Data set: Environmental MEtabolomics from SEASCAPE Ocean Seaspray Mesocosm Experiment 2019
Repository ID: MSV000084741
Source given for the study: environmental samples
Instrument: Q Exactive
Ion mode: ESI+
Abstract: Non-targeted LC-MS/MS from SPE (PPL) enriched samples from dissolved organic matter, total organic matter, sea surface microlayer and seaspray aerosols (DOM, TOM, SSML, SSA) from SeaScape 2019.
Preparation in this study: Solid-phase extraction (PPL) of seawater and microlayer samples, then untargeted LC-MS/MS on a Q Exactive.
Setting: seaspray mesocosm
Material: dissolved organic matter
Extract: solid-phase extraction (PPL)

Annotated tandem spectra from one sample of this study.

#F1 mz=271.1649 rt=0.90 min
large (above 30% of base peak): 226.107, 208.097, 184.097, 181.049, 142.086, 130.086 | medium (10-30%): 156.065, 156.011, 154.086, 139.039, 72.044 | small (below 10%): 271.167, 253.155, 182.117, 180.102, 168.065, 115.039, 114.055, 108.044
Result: Assigned ions: 226.107 C11H16NO4+, 208.097 C11H14NO3+. Likely formula C13H22N2O4 ([M+H]+, ion C13H23N2O4+). Confidence 0.71.
Candidates for C13H22N2O4 [M+H]+, with the chance of each: 2,4-diacetyl-N,N'-diethylpentanediamide, CCNC(=O)C(CC(C(C)=O)C(=O)NCC)C(C)=O 6%; CN(C)C(=O)CC(=O)CCCC(=O)CC(=O)N(C)C (in silico) 6%; none of these 88%

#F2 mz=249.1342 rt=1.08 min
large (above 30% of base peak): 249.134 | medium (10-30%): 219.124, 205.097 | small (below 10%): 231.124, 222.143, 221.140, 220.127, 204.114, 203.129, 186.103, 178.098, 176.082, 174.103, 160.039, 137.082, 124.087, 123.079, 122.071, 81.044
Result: Ion formula probably C12H17N4O2+. Confidence 0.68.

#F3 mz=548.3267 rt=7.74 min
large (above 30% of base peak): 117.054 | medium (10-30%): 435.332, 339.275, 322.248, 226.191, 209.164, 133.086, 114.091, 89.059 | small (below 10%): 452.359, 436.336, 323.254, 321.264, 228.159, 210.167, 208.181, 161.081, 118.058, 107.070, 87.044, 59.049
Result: Composition C23H50NO13+; not identified further. Confidence 0.93.

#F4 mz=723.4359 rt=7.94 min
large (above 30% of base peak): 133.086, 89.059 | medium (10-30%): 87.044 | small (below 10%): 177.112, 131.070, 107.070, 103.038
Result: Fragments: 133.086 C6H13O3+, 89.059 C4H9O2+, 87.044 C4H7O2+. HO-PEG16-OH, OCCOCCOCCOCCOCCOCCOCCOCCOCCOCCOCCOCCOCCOCCOCCOCCO; C32H66O17, [M+H]+. No standard was run. Class: Organooxygen compounds. Confidence 0.95.
Candidates for C32H66O17 [M+H]+, with the chance of each: HO-PEG16-OH, OCCOCCOCCOCCOCCOCCOCCOCCOCCOCCOCCOCCOCCOCCOCCOCCO 95%; none of these 5%

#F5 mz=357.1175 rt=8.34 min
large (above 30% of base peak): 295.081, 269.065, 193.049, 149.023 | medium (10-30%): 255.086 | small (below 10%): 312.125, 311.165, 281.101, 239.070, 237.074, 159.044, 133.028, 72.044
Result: Peaks explained: 295.081 C14H15O7+, 269.065 C12H13O7+, 255.086 C12H15O6+, 193.049 C10H9O4+, 159.044 C10H7O2+, 149.023 C8H5O3+. Likely formula C16H20O9 ([M+H]+, ion C16H21O9+). Class: Benzene and substituted derivatives. Confidence 0.97.

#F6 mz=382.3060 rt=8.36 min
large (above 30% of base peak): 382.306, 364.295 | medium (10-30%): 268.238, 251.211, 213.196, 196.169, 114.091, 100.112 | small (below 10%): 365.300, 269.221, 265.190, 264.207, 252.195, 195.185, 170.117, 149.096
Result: Likely formula C21H39N3O3 ([M+H]+, ion C21H40N3O3+). Class: Lactams. Confidence 0.94.
Candidates for C21H39N3O3 [M+H]+, with the chance of each: O=C1CCCCCCCC(=O)NCCCCCC(=O)NCCCCCCN1 (in silico) 21%; none of these 79%

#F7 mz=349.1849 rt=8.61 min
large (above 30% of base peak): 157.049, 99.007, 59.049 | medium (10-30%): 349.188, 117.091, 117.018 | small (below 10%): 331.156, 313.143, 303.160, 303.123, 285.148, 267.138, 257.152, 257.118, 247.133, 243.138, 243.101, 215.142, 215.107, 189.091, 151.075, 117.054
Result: Likely formula C16H28O8 ([M+H]+, ion C16H29O8+). Confidence 0.91.

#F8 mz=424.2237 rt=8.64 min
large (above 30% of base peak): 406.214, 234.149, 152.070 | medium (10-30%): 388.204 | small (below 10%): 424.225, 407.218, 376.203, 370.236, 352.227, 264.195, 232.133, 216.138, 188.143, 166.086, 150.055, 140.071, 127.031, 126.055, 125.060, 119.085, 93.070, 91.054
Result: Likely formula C23H34ClNO4 ([M+H]+, ion C23H35ClNO4+). Confidence 0.91.

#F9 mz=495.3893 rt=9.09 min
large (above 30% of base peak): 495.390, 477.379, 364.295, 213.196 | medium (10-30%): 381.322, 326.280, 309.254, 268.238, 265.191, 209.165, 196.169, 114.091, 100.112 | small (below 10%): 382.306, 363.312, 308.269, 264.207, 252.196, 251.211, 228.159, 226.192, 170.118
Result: Likely formula C27H50N4O4 ([M+H]+, ion C27H51N4O4+). Class: Lactams. Confidence 0.88.

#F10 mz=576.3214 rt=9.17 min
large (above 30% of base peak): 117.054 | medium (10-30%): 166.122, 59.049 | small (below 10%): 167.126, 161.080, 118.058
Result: Composition C24H50NO14+; not identified further. Class: Carboxylic acids and derivatives. Confidence 0.94.

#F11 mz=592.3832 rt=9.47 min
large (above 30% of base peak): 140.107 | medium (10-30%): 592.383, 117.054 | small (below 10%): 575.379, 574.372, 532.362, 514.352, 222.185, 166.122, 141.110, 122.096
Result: Composition C33H54NO8+; not identified further. Confidence 0.91.

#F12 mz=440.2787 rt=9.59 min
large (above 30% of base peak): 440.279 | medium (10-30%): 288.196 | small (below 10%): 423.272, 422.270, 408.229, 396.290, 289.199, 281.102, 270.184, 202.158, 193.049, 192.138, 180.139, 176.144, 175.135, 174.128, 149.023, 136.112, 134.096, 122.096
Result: Composition C27H38NO4+; not identified further. Confidence 0.93.
Candidates for C27H37NO4 [M+H]+, with the chance of each: CC12CCCC3(CO3)C1CC1C(C2)OC(=O)C1CN1CCC(O)(Cc2ccccc2)CC1 7%; CC1CC2CN3C(CCC4(C)C5(C)CC(=O)OC34CC3(C)C4C=CC(=O)C4CCC35)(C1)O2 (in silico) 3%; none of these 90%

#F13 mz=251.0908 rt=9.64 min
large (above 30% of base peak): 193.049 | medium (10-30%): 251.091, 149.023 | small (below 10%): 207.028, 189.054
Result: Composition C13H15O5+; not identified further. Class: Benzene and substituted derivatives. Confidence 0.99.

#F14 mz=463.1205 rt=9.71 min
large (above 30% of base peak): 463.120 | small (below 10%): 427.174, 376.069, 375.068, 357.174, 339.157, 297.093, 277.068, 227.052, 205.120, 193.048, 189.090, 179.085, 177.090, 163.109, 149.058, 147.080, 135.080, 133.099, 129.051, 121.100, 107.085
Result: Likely formula C20H24O11 ([M+Na]+, ion C20H24NaO11+). Confidence 0.90.

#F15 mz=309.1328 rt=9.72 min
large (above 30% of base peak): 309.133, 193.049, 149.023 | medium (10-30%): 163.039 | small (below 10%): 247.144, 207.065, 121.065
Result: Composition C16H21O6+; not identified further. Confidence 0.98.

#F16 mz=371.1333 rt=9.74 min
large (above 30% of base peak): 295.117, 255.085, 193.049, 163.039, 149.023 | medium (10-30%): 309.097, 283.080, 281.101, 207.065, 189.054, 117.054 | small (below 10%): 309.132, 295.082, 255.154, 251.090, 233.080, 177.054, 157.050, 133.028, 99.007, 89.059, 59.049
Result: Fragment formulas: 255.085 C12H15O6+, 193.049 C10H9O4+, 149.023 C8H5O3+. Likely formula C17H22O9 ([M+H]+, ion C17H23O9+). Class: Benzene and substituted derivatives. Confidence 0.92.

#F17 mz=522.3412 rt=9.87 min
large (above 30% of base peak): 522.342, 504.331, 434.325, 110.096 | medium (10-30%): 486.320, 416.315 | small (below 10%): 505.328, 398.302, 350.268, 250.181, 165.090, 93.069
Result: Peaks explained: 504.331 C29H46NO6+, 434.325 C26H44NO4+, 416.315 C26H42NO3+, 110.096 C7H12N+. Composition C29H48NO7+; not identified further. Confidence 0.99.

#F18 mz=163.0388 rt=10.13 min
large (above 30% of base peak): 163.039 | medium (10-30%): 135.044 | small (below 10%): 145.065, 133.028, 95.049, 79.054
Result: Composition C9H7O3+; not identified further. Confidence 1.00.

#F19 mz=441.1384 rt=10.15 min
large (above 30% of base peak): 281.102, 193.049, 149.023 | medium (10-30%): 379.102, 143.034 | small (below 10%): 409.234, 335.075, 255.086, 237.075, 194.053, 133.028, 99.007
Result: Composition C20H25O11+; not identified further. Confidence 0.97.

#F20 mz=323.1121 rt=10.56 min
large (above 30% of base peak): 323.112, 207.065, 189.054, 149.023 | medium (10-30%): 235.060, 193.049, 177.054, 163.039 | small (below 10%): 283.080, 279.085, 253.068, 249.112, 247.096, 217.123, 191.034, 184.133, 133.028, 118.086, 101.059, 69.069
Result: Composition C16H19O7+; not identified further. Confidence 0.99.

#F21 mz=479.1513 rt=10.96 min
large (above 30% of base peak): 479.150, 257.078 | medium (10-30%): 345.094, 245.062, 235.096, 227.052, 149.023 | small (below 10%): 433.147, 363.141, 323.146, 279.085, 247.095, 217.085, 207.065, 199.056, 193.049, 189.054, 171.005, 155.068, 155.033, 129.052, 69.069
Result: Likely formula C21H28O11 ([M+Na]+, ion C21H28NaO11+). Confidence 0.96.

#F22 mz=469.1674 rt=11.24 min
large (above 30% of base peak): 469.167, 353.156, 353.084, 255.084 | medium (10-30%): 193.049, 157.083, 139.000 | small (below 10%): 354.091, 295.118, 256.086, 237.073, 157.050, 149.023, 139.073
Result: Fragments: 353.156 C16H26NaO7+, 353.084 C14H18NaO9+, 255.084 C10H16NaO6+. Likely formula C20H30O11 ([M+Na]+, ion C20H30NaO11+). Class: Carboxylic acids and derivatives. Confidence 0.94.

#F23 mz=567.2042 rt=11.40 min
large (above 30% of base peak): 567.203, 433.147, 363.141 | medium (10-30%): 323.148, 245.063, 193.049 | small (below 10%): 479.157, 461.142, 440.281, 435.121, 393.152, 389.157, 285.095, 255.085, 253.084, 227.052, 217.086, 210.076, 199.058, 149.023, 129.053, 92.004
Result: Main product ions: 363.141 C17H24NaO7+, 323.148 C17H23O6+, 245.063 C8H14NaO7+, 193.049 C10H9O4+. Likely formula C25H36O13 ([M+Na]+, ion C25H36NaO13+). Confidence 0.96.

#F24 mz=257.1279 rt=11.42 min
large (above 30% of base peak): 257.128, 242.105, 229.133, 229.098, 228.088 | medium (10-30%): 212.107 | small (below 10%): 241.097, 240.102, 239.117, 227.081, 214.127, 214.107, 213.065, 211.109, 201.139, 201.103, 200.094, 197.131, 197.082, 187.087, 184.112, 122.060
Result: Composition C15H17N2O2+; not identified further. Confidence 1.00.

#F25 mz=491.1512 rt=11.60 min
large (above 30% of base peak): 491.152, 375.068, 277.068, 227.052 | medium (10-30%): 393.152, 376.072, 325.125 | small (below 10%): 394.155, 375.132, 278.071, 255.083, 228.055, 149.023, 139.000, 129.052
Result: Likely formula C22H28O11 ([M+Na]+, ion C22H28NaO11+). Confidence 0.94.
